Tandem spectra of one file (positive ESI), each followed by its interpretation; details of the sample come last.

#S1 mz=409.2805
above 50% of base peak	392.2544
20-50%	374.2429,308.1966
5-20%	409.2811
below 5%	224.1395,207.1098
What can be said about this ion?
Best ion formula, uncertain: C21H37N4O4+. Confidence 0.89. tR 0.7 min.

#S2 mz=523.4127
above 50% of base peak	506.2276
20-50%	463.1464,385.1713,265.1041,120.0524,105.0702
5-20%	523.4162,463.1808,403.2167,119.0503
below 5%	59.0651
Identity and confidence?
No confident match or formula. tR 0.9 min.

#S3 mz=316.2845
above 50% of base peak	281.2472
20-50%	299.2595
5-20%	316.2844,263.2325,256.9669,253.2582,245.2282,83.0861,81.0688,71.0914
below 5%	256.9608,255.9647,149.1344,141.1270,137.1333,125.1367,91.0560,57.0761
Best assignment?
C18H38NO3+; most likely C18H34O3 as [M+NH4]+. No structure assigned. Confidence 0.96. tR 1.0 min.
Possible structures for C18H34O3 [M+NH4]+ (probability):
19% 10-Oxooctadecanoic acid, CCCCCCCCC(=O)CCCCCCCCC(=O)O
13% FA 18:1+1O, CCCCCCCCC1OC1CCCCCCCC(=O)O
10% 9-Oxooctadecanoic acid, CCCCCCCCCC(=O)CCCCCCCC(=O)O
3% 8-oxo-octadecanoic acid, CCCCCCCCCCC(=O)CCCCCCC(=O)O
3% 12-Oxooctadecanoic acid, CCCCCCC(=O)CCCCCCCCCCC(=O)O
52% not listed

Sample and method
Method: QTOF positive mode
Run type: pooled QC
Study: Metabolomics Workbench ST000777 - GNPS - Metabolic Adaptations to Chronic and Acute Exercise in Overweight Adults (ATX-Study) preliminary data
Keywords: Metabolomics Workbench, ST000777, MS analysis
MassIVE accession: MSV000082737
